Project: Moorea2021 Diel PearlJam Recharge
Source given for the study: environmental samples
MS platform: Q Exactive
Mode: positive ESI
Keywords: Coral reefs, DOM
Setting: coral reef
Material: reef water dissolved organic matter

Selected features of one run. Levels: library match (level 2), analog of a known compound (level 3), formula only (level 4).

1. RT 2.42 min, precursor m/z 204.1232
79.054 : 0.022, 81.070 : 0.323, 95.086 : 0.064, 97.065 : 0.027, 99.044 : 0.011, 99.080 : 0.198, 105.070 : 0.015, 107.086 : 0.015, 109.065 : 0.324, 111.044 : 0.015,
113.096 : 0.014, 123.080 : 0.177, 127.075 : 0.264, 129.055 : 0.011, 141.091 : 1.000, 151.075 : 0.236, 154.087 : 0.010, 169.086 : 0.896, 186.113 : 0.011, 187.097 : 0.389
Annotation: Level 3: related to the [M+NH4]+ ion of gamma-Octanolactone, CCCCC1CCC(=O)O1, with +CO2 (+43.9898 Da). Likely C9H14O4, observed as [M+NH4]+. Reads as a carboxyl group added. The scaffold is a hypothesis.
Assigned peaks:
- 79.054 C6H7+
- 81.070 C6H9+
- 99.044 C5H7O2+
- 107.086 C8H11+
- 111.044 C6H7O2+
- 127.075 C7H11O2+
- 129.055 C6H9O3+
- 141.091 C8H13O2+
- 151.075 C9H11O2+
- 169.086 C9H13O3+
- 187.097 C9H15O4+

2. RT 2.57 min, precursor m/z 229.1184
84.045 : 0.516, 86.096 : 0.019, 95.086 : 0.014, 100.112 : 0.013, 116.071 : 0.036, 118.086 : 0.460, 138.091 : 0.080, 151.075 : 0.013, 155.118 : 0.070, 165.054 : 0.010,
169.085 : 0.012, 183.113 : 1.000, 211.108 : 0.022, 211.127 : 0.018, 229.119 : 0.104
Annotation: C10H16N2O4, [M+H]+: Pyroglutamylvaline or an isomer (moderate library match). CC(C)C(NC(=O)C1CCC(=O)N1)C(=O)O. (Organic acids and derivatives > Carboxylic acids and derivatives).
Assigned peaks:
- 84.045 C4H6NO+
- 86.096 C5H12N+
- 116.071 C5H10NO2+
- 118.086 C5H12NO2+
- 138.091 C8H12NO+
- 155.118 C8H15N2O+
- 183.113 C9H15N2O2+
- 211.108 C10H15N2O3+
- 229.119 precursor

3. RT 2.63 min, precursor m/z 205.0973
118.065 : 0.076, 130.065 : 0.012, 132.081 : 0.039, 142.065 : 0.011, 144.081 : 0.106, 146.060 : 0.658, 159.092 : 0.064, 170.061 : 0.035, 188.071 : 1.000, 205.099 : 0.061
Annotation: [M+H]+ of Tryptophan (C11H12N2O2); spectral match. NC(Cc1c[nH]c2ccccc12)C(=O)O The isomer O=C(O)CNCc1c[nH]c2ccccc12 fits about as well. (Organoheterocyclic compounds / Indoles and derivatives).
Assigned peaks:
- 118.065 C8H8N+
- 130.065 C9H8N+
- 132.081 C9H10N+
- 142.065 C10H8N+
- 144.081 C10H10N+
- 146.060 C9H8NO+
- 159.092 C10H11N2+
- 170.061 C11H8NO+
- 188.071 C11H10NO2+
- 205.099 precursor

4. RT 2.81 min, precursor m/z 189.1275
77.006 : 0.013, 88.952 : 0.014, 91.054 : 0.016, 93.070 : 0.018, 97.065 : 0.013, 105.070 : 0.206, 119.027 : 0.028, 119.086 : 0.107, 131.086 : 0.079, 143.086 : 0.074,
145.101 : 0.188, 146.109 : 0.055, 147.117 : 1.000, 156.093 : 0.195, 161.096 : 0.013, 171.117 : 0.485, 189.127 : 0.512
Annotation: Ion formula C13H17O+; adduct and structure open. (p = 1.00).
Assigned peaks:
- 105.070 C8H9+
- 119.086 C9H11+
- 131.086 C10H11+
- 143.086 C11H11+
- 145.101 C11H13+
- 147.117 C11H15+
- 156.093 C12H12+•
- 171.117 C13H15+
- 189.127 precursor

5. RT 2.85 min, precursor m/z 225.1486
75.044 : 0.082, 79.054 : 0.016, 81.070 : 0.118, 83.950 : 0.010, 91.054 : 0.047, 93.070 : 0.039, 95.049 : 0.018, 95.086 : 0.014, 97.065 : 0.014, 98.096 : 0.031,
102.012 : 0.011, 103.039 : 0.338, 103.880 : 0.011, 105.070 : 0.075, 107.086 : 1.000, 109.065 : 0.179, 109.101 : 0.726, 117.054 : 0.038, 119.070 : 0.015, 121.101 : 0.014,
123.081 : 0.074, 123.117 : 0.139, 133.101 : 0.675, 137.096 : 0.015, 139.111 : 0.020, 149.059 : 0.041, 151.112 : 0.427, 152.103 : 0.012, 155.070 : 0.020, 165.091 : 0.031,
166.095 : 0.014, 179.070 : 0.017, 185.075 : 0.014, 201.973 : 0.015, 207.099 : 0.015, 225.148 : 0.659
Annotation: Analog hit: 3-hydroxy-4-decenoic acid | CCCCCC=CC(O)CC(=O)O | [M+H-H2O]+ | delta +56.0262 | +C3H4O. That gives C13H21O3+. The scaffold is a hypothesis.
Assigned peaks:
- 79.054 C6H7+
- 81.070 C6H9+
- 91.054 C7H7+
- 93.070 C7H9+
- 95.049 C6H7O+
- 95.086 C7H11+
- 97.065 C6H9O+
- 105.070 C8H9+
- 107.086 C8H11+
- 109.065 C7H9O+
- 109.101 C8H13+
- 123.081 C8H11O+
- 123.117 C9H15+
- 133.101 C10H13+
- 137.096 C9H13O+
- 139.111 C9H15O+
- 151.112 C10H15O+
- 155.070 C8H11O3+
- 165.091 C10H13O2+
- 225.148 precursor

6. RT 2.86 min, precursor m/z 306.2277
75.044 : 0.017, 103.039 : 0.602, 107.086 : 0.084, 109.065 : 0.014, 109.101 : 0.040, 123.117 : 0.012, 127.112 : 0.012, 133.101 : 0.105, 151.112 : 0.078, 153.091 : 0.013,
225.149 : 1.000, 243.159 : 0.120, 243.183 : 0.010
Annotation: Tentative composition C15H32NO5+. Another ion of the same compound would help confirm this. (p = 0.87).
Assigned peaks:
- 103.039 C4H7O3+
- 107.086 C8H11+
- 109.101 C8H13+
- 133.101 C10H13+
- 151.112 C10H15O+
- 225.149 C13H21O3+
- 243.159 C13H23O4+

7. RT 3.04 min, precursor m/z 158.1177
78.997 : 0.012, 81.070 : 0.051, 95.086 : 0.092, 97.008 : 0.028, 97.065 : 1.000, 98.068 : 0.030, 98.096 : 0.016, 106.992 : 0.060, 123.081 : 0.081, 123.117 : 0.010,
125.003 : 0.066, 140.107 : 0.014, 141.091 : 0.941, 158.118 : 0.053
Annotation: Ion formula C8H16NO2+; adduct and structure open. (p = 1.00).
Assigned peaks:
- 81.070 C6H9+
- 95.086 C7H11+
- 97.065 C6H9O+
- 123.081 C8H11O+
- 141.091 C8H13O2+
- 158.118 precursor

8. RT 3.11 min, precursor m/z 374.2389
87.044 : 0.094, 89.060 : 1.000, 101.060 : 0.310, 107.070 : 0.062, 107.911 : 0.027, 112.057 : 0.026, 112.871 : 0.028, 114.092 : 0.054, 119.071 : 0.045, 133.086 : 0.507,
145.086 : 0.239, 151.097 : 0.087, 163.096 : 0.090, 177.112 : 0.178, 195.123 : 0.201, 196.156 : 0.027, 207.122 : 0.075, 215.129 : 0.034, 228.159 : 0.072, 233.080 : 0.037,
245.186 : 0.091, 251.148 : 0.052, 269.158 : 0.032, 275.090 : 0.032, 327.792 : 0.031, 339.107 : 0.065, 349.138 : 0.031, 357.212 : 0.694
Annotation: C15H36NO9+; most likely C15H32O9 as [M+NH4]+. No structure assigned. Likely class: Glycerolipids. (p = 0.96).
Assigned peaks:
- 87.044 C4H7O2+
- 89.060 C4H9O2+
- 101.060 C5H9O2+
- 107.070 C4H11O3+
- 119.071 C5H11O3+
- 133.086 C6H13O3+
- 145.086 C7H13O3+
- 151.097 C6H15O4+
- 163.096 C7H15O4+
- 177.112 C8H17O4+
- 195.123 C8H19O5+
- 228.159 C12H22NO3+
- 357.212 C15H33O9+

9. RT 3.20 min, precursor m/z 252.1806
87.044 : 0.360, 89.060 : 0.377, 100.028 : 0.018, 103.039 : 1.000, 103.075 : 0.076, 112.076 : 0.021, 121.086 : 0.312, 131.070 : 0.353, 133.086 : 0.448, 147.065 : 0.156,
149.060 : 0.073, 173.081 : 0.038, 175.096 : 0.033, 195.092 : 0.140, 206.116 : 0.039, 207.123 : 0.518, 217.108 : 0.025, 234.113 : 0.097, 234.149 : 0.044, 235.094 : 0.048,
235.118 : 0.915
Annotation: Ion formula C11H26NO5+; adduct and structure open. (p = 0.96).
Assigned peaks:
- 87.044 C4H7O2+
- 89.060 C4H9O2+
- 103.039 C4H7O3+
- 103.075 C5H11O2+
- 121.086 C5H13O3+
- 131.070 C6H11O3+
- 133.086 C6H13O3+
- 207.123 C9H19O5+

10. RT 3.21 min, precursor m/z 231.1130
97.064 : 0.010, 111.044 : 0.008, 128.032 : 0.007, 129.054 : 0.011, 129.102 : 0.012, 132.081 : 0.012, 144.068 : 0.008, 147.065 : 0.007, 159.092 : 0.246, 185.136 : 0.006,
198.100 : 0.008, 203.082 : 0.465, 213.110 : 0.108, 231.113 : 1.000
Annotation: C13H15N2O2+; most likely C13H14N2O2 as [M+H]+. No structure assigned. (p = 0.98).
Possible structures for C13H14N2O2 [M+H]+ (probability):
- ethyl 1-methyl-3-phenylpyrazole-5-carboxylate, CCOC(=O)c1cc(-c2ccccc2)nn1C 26%
- ethyl 5-methyl-1-phenylpyrazole-4-carboxylate, CCOC(=O)c1cnn(-c2ccccc2)c1C 8%
- ethyl 2,3-dimethylquinoxaline-6-carboxylate, CCOC(=O)c1ccc2nc(C)c(C)nc2c1 4%
- something else 62%
Assigned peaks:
- 159.092 C10H11N2+
- 203.082 C11H11N2O2+
- 231.113 precursor

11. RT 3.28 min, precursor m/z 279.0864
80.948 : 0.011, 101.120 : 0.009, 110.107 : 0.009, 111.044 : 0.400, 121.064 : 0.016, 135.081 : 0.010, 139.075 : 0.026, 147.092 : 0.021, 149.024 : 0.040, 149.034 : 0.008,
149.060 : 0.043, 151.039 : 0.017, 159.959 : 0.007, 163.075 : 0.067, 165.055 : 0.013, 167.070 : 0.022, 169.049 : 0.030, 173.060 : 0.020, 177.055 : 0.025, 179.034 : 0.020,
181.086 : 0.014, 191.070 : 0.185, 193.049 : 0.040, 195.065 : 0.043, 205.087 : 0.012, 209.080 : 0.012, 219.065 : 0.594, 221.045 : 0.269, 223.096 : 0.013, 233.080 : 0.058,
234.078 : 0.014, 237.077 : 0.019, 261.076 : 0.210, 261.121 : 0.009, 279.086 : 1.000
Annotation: Ion formula C14H15O6+; adduct and structure open. (p = 1.00).
Assigned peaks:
- 111.044 C6H7O2+
- 139.075 C8H11O2+
- 149.024 C8H5O3+
- 149.060 C9H9O2+
- 163.075 C10H11O2+
- 169.049 C8H9O4+
- 177.055 C10H9O3+
- 191.070 C11H11O3+
- 193.049 C10H9O4+
- 195.065 C10H11O4+
- 219.065 C12H11O4+
- 221.045 C11H9O5+
- 233.080 C13H13O4+
- 261.076 C14H13O5+
- 279.086 precursor

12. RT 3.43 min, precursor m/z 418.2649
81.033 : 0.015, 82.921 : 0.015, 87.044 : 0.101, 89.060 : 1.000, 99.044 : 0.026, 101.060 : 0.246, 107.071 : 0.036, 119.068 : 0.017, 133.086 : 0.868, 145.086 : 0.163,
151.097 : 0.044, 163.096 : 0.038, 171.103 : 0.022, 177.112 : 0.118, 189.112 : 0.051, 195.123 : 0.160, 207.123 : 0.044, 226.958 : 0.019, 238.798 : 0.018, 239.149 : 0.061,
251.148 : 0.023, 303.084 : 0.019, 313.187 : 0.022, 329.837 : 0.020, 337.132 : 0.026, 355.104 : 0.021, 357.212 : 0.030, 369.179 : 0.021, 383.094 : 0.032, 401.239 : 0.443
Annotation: C17H40NO10+; most likely C17H36O10 as [M+NH4]+. No structure assigned. Likely class: Glycerolipids. (p = 1.00).
Possible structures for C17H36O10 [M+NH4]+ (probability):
- OCCOCCOCCOCCOCCOCC(O)COCCOCCO (in silico) 8%
- OCCOCCOCCOCCOCC(O)COCCOCCOCCO (in silico) 7%
- something else 85%
Assigned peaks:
- 87.044 C4H7O2+
- 89.060 C4H9O2+
- 101.060 C5H9O2+
- 133.086 C6H13O3+
- 145.086 C7H13O3+
- 151.097 C6H15O4+
- 177.112 C8H17O4+
- 189.112 C9H17O4+
- 195.123 C8H19O5+
- 207.123 C9H19O5+
- 239.149 C10H23O6+
- 401.239 C17H37O10+

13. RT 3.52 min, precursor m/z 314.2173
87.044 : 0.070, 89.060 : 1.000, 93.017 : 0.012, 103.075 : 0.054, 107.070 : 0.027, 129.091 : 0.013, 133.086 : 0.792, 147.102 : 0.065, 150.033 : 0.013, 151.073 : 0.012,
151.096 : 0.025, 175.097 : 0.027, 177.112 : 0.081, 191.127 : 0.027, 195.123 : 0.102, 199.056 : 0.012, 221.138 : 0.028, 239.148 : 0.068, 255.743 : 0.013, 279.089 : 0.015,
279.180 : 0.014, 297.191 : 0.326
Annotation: C13H32NO7+; most likely C13H28O7 as [M+NH4]+. No structure assigned. Likely class: Organooxygen compounds. (p = 1.00).
Possible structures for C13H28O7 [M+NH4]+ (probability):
- hexaethylene glycol monomethyl ether, COCCOCCOCCOCCOCCOCCO 30%
- OCCCOCCOCCOCCOCCOCCO 25%
- CC(O)COCCOCCOCCOCCOCCO 7%
- something else 38%
Assigned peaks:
- 87.044 C4H7O2+
- 89.060 C4H9O2+
- 103.075 C5H11O2+
- 133.086 C6H13O3+
- 147.102 C7H15O3+
- 195.123 C8H19O5+
- 297.191 C13H29O7+

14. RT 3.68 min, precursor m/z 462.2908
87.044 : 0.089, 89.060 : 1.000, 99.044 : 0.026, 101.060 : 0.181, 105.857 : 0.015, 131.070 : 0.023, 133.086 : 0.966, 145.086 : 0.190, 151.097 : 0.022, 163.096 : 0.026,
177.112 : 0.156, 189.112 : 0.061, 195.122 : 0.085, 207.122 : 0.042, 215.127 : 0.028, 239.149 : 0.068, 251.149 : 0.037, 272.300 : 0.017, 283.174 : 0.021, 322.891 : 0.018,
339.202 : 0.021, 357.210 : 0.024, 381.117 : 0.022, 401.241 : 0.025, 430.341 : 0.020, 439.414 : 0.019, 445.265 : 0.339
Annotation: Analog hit: undecaethylene glycol | OCCOCCOCCOCCOCCOCCOCCOCCOCCOCCOCCO | [M+NH4]+ | delta -58.0419 | -C3H6O. Ion C19H44NO11+, neutral C19H40O11. The formula is firmer than the structure.
Assigned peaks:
- 87.044 C4H7O2+
- 89.060 C4H9O2+
- 131.070 C6H11O3+
- 133.086 C6H13O3+
- 163.096 C7H15O4+
- 177.112 C8H17O4+
- 445.265 C19H41O11+

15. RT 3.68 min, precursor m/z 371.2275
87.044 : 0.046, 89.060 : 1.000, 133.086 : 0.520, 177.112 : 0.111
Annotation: [M+H]+ of C16H34O9: Octaethylene glycol, OCCOCCOCCOCCOCCOCCOCCOCCO. Likely class: Organooxygen compounds. (p = 0.92).
Possible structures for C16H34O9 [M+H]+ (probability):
- Octaethylene glycol, OCCOCCOCCOCCOCCOCCOCCOCCO 92%
- something else 8%
Assigned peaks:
- 87.044 C4H7O2+
- 89.060 C4H9O2+ (piece *CCOCCO)
- 133.086 C6H13O3+ (piece *CCOCCOCCO)
- 177.112 C8H17O4+ (piece *CCOCCOCCOCCO)

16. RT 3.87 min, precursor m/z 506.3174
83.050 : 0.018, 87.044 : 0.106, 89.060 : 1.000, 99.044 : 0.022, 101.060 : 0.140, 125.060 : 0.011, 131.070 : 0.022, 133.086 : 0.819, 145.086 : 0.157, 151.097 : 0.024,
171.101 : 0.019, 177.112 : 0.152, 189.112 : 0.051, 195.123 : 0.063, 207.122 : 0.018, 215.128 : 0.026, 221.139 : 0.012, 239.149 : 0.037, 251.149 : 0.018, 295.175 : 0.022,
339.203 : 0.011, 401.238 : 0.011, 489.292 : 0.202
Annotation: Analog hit: undecaethylene glycol | OCCOCCOCCOCCOCCOCCOCCOCCOCCOCCOCCO | [M+NH4]+ | delta -14.0157 | -CH2. That gives C21H44O12 ([M+NH4]+). Most simply one CH2 fewer (demethylated form or lower homolog), position undetermined. The link is tentative.
Assigned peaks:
- 87.044 C4H7O2+
- 89.060 C4H9O2+
- 131.070 C6H11O3+
- 133.086 C6H13O3+
- 177.112 C8H17O4+
- 207.122 C9H19O5+
- 221.139 C10H21O5+
- 489.292 C21H45O12+

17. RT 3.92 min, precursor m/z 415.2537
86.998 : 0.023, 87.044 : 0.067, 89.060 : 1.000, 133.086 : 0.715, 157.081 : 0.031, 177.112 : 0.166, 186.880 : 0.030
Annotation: Ion formula C18H39O10+; adduct and structure open. Likely class: Organooxygen compounds. (p = 1.00).
Assigned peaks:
- 87.044 C4H7O2+
- 89.060 C4H9O2+
- 133.086 C6H13O3+
- 177.112 C8H17O4+

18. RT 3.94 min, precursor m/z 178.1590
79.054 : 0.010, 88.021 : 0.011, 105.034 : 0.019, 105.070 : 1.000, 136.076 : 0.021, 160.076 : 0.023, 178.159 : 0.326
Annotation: Ion formula C12H20N+; adduct and structure open. (p = 0.98).
Assigned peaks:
- 105.070 C8H9+
- 178.159 precursor
